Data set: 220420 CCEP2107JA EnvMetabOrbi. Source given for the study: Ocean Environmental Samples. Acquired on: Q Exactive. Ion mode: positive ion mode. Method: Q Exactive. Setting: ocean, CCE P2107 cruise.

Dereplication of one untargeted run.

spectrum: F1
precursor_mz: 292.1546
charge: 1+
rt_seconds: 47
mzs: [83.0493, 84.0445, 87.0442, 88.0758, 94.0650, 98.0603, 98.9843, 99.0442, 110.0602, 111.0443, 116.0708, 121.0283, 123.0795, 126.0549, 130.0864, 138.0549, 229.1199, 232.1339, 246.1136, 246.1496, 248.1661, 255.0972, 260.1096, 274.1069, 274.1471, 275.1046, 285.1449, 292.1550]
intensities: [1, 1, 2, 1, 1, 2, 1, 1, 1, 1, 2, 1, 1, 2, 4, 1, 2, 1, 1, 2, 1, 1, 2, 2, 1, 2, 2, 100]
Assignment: Composition C16H22NO4+; not identified further. Confidence 0.99.
Peaks:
m/z 83.0493 C5H7O+
m/z 84.0445 C4H6NO+
m/z 87.0442 C4H7O2+
m/z 88.0758 C4H10NO+
m/z 94.0650 C6H8N+ (loss of C10H14O4)
m/z 98.0603 C5H8NO+ (loss of C11H14O3)
m/z 99.0442 C5H7O2+ (loss of C11H15NO2)
m/z 110.0602 C6H8NO+ (loss of C10H14O3)
m/z 111.0443 C6H7O2+ (loss of C10H15NO2)
m/z 116.0708 C5H10NO2+ (loss of C11H12O2)
m/z 121.0283 C7H5O2+ (loss of C9H17NO2)
m/z 126.0549 C6H8NO2+ (loss of C10H14O2)
m/z 130.0864 C6H12NO2+ (loss of C10H10O2)
m/z 138.0549 C7H8NO2+ (loss of C9H14O2)
m/z 232.1339 C14H18NO2+ (loss of C2H4O2)
m/z 246.1136 C14H16NO3+ (loss of C2H6O)
m/z 246.1496 C15H20NO2+ (loss of CH2O2)
m/z 292.1550 C16H22NO4+ (precursor)

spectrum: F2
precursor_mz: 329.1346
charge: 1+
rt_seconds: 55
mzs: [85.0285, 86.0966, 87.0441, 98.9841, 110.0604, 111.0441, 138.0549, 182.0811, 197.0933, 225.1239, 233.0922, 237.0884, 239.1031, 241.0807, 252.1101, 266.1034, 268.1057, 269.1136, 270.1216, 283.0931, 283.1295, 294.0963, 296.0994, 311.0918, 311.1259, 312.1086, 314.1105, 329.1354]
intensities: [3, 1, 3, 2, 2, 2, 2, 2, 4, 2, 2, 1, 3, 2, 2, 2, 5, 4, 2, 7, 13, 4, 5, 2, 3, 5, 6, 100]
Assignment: Ion C14H21N2O7+, likely [M+H]+ of C14H20N2O7; structure open. Likely class: Carboxylic acids and derivatives. Confidence 0.97.
Peaks:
m/z 85.0285 C4H5O2+
m/z 86.0966 C5H12N+
m/z 87.0441 C4H7O2+
m/z 110.0604 C6H8NO+
m/z 111.0441 C6H7O2+
m/z 138.0549 C7H8NO2+ (loss of C7H13NO5)
m/z 182.0811 C9H12NO3+ (loss of C5H9NO4)
m/z 225.1239 C11H17N2O3+ (loss of C3H4O4)
m/z 233.0922 C12H13N2O3+ (loss of C2H8O4)
m/z 239.1031 C11H15N2O4+ (loss of C3H6O3)
m/z 252.1101 C12H16N2O4+•
m/z 266.1034 C13H16NO5+ (loss of CH5NO2)
m/z 268.1057 C12H16N2O5+•
m/z 269.1136 C12H17N2O5+ (loss of C2H4O2)
m/z 270.1216 C12H18N2O5+•
m/z 283.0931 C12H15N2O6+ (loss of C2H6O)
m/z 283.1295 C13H19N2O5+ (loss of CH2O2)
m/z 312.1086 C14H18NO7+ (loss of NH3)
m/z 314.1105 C13H18N2O7+•
m/z 329.1354 C14H21N2O7+ (precursor)
Candidates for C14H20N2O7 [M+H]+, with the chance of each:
0.35 CC=C(NC1=C(OC)C(=NCC(=O)O)CC(O)(CO)C1)C(=O)O
0.07 COC1=C(NCC(=O)O)CC(=CO)C=C1NC(C(=O)O)C(C)O
0.58 something else

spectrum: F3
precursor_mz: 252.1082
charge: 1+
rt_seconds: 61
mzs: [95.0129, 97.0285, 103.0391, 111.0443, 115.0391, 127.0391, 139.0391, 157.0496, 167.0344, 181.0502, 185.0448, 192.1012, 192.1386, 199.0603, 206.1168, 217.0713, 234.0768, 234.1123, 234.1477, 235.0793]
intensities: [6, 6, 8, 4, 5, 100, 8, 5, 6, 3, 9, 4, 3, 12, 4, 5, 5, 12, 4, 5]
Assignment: Ion C9H18NO7+, likely [M+NH4]+ of C9H14O7; structure open. Confidence 0.98.
Peaks:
m/z 95.0129 C5H3O2+ (loss of C4H15NO5)
m/z 97.0285 C5H5O2+ (loss of C4H13NO5)
m/z 103.0391 C4H7O3+ (loss of C5H11NO4)
m/z 111.0443 C6H7O2+ (loss of C3H11NO5)
m/z 115.0391 C5H7O3+ (loss of C4H11NO4)
m/z 127.0391 C6H7O3+ (loss of C3H11NO4)
m/z 139.0391 C7H7O3+ (loss of C2H11NO4)
m/z 157.0496 C7H9O4+ (loss of C2H9NO3)
m/z 167.0344 C8H7O4+ (loss of CH11NO3)
m/z 185.0448 C8H9O5+ (loss of CH9NO2)
m/z 199.0603 C9H11O5+ (loss of 2 H2O + NH3)
m/z 217.0713 C9H13O6+ (loss of H2O + NH3)
Candidates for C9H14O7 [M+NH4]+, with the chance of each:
0.10 COC(=O)C1OCOC2C(CO)OCOC12
0.90 something else

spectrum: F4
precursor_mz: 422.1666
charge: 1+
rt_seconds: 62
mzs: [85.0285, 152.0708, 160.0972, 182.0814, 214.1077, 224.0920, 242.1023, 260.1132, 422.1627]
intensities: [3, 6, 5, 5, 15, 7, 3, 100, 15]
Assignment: Ion C17H28NO11+, likely [M+H]+ of C17H27NO11; structure open. Confidence 0.85.
Peaks:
m/z 152.0708 C8H10NO2+
m/z 160.0972 C7H14NO3+
m/z 182.0814 C9H12NO3+
m/z 214.1077 C10H16NO4+
m/z 224.0920 C11H14NO4+ (loss of C6H14O7)
m/z 260.1132 C11H18NO6+ (loss of C6H10O5)
m/z 422.1627 C17H28NO11+ (precursor)

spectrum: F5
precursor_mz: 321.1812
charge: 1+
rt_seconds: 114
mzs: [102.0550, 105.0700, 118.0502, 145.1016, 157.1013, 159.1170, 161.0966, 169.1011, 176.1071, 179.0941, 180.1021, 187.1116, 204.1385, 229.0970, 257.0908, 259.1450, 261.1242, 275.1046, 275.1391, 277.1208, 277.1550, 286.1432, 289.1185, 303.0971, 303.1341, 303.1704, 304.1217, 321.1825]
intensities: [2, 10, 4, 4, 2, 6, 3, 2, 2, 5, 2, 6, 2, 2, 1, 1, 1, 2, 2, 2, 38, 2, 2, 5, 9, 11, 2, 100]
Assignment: Tentative composition C17H25N2O4+. Confidence 0.88.
Peaks:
m/z 102.0550 C4H8NO2+
m/z 105.0700 C8H9+
m/z 118.0502 C4H8NO3+
m/z 145.1016 C11H13+ (loss of C6H12N2O4)
m/z 157.1013 C12H13+ (loss of C5H12N2O4)
m/z 159.1170 C12H15+ (loss of C5H10N2O4)
m/z 161.0966 C11H13O+ (loss of C6H12N2O3)
m/z 169.1011 C13H13+ (loss of C4H12N2O4)
m/z 176.1071 C11H14NO+ (loss of C6H11NO3)
m/z 179.0941 C10H13NO2+•
m/z 180.1021 C10H14NO2+ (loss of C7H11NO2)
m/z 187.1116 C13H15O+ (loss of C4H10N2O3)
m/z 204.1385 C13H18NO+ (loss of C4H7NO3)
m/z 275.1391 C15H19N2O3+ (loss of C2H6O)
m/z 277.1550 C15H21N2O3+ (loss of C2H4O)
m/z 286.1432 C17H20NO3+ (loss of H2O + NH3)
m/z 303.1704 C17H23N2O3+ (loss of H2O)
m/z 321.1825 C17H25N2O4+ (precursor)
